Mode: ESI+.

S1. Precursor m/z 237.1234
120.0808(0.77) C8H10N+
131.0492(0.03)
136.9216(0.02)
146.0601(0.03)
149.0600(0.02)
154.9320(0.05)
160.0682(0.03)
166.0864(1.00) C9H12NO2+
172.9418(0.17)
190.9532(0.12)
191.1179(0.08) C11H15N2O+
195.9582(0.12)
213.9692(0.08)
237.1237(0.06) C12H17N2O3+ (precursor)
Likely formula C12H16N2O3 ([M+H]+, ion C12H17N2O3+). Class: Carboxylic acids and derivatives. tR 68 s.
Chance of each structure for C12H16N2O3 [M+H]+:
  Ala-phe, CC(N)C(=O)NC(Cc1ccccc1)C(=O)O, p=0.30
  other, p=0.70

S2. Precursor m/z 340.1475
86.0601(0.04) C4H8NO+
98.0211(0.01)
120.0808(0.08) C8H10N+
177.1023(0.04) C10H13N2O+
209.0535(0.03) C7H10N2NaO4+
210.0375(0.03) C7H9NNaO5+
211.1053(0.29) C8H16N2NaO3+
227.0641(0.55) C7H12N2NaO5+
238.1215(0.01)
322.1374(0.02) C13H21N3NaO5+
323.1216(0.03) C13H20N2NaO6+
340.1482(1.00) C13H23N3NaO6+ (precursor)
Likely formula C13H23N3O6 ([M+Na]+, ion C13H23N3NaO6+). Class: Carboxylic acids and derivatives. tR 76 s.

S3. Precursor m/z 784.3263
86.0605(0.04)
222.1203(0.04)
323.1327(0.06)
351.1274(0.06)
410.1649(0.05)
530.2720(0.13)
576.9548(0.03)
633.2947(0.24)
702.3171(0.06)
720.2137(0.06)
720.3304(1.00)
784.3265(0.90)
Not annotated. tR 80 s.

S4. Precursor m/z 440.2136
127.0866(0.05) C6H11N2O+
155.0815(0.06) C7H11N2O2+
169.0614(0.05) C7H9N2O3+
169.1336(0.66) C9H17N2O+
173.0918(0.09) C7H13N2O3+
183.0764(0.09) C8H11N2O3+
197.1284(0.06) C10H17N2O2+
238.1182(0.05) C11H16N3O3+
266.1133(0.68) C12H16N3O4+
272.1599(0.12) C12H22N3O4+
337.1868(1.00) C16H25N4O4+
365.1820(0.12) C17H25N4O5+
Likely formula C19H29N5O7 ([M+H]+, ion C19H30N5O7+). Class: Polypeptides. tR 94 s.
Chance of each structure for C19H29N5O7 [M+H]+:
  CC(C)C(NC(=O)C1CCCN1C(=O)CNC(=O)C1CCC(=O)N1)C(=O)NCC(=O)O (in silico), p=0.22
  other, p=0.78

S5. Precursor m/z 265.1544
120.0809(0.58) C8H10N+
166.0864(1.00) C9H12NO2+
219.1493(0.04)
265.1547(0.24) C14H21N2O3+ (precursor)
The ion is C14H21N2O3+. Class: Carboxylic acids and derivatives. tR 107 s.
Chance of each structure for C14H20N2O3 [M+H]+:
  2-(5-aminopentanoylamino)-3-phenylpropanoic acid, NCCCCC(=O)NC(Cc1ccccc1)C(=O)O, p=0.28
  2-(butan-2-ylcarbamoylamino)-3-phenylpropanoic acid, CCC(C)NC(=O)NC(Cc1ccccc1)C(=O)O, p=0.10
  Valylphenylalanine, CC(C)C(N)C(=O)NC(Cc1ccccc1)C(=O)O, p=0.09
  Phenamide, CC(C)(N)CC(=O)NC(Cc1ccccc1)C(=O)O, p=0.08
  other, p=0.45

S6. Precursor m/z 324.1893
91.9122(0.02)
98.0211(0.02)
154.0837(0.10) C6H13NNaO2+
165.0996(0.01)
211.1054(0.51) C8H16N2NaO3+
275.1205(0.01)
324.1893(1.00) C14H27N3NaO4+ (precursor)
Likely formula C14H27N3O4 ([M+Na]+, ion C14H27N3NaO4+). tR 135 s.

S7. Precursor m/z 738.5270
81.0699(0.11) C6H9+
83.0855(0.08) C6H11+
85.1014(0.04) C6H13+
95.0855(0.14) C7H11+
97.1013(0.07) C7H13+
109.1011(0.07) C8H13+
121.1013(0.04) C9H13+
123.1167(0.04)
135.1168(0.05) C10H15+
137.1326(0.02)
164.0086(0.04)
237.2198(0.03)
239.2372(0.02)
549.4875(1.00) C35H65O4+
Fragments are those of a phosphatidylglycerol (or its isomer BMP). Mass fits PG 32:1, C38H73O10P, as [M+NH4]+. tR 327 s.

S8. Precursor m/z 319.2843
85.1014(0.09) C6H13+
89.0597(1.00)
133.0859(0.17)
142.8357(0.04)
151.0967(0.32) C6H15O4+
228.1835(0.05)
The ion is C18H39O4+. Class: Organooxygen compounds. tR 330 s.

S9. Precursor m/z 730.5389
79.0547(0.02)
81.0702(0.17) C6H9+
83.0858(0.14) C6H11+
93.0699(0.10) C7H9+
95.0857(0.26) C7H11+
97.1010(0.12) C7H13+
107.0857(0.03)
109.1013(0.11) C8H13+
111.1168(0.03)
121.1012(0.10) C9H13+
123.1169(0.03)
135.1169(0.10) C10H15+
149.1324(0.04) C11H17+
170.1668(0.02)
184.0726(0.02)
195.0030(0.02)
294.2798(0.04)
339.2870(0.02)
589.5195(1.00) C38H69O4+
611.6743(0.02)
PE 35:2, C40H76NO8P, [M+H]+; phosphatidylethanolamine by its class-specific fragments. tR 333 s.

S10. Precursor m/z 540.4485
85.1014(0.13) C6H13+
89.0598(1.00)
97.1011(0.04) C7H13+
117.0913(0.04)
133.0861(0.53)
176.8918(0.03)
177.1124(0.16)
184.0702(0.02)
200.7969(0.02)
221.1388(0.03)
253.2644(0.04)
254.2478(0.17) C16H32NO+
281.2952(0.05)
282.2791(0.18) C18H36NO+
285.2794(0.04)
299.3065(0.04)
327.2015(0.05) C14H31O8+
329.3074(0.04)
336.8433(0.03)
349.0671(0.03)
466.0212(0.03)
509.5027(0.05)
523.4211(0.14) C28H59O8+
Likely formula C28H58O8 ([M+NH4]+, ion C28H62NO8+). tR 342 s.
Chance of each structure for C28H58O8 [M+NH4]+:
  CCCCCCCCCCCCCCOCCOCCOCCOCCOCCOCCOCCO, p=0.52
  other, p=0.48

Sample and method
Mass spectrometer: Q Exactive
Preparation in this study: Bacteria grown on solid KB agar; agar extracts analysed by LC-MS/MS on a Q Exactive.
Run details: run type: medium control; medium: KB agar
Data set: Pseud Bac interaction
Keywords: Bacterial interactions
Accession: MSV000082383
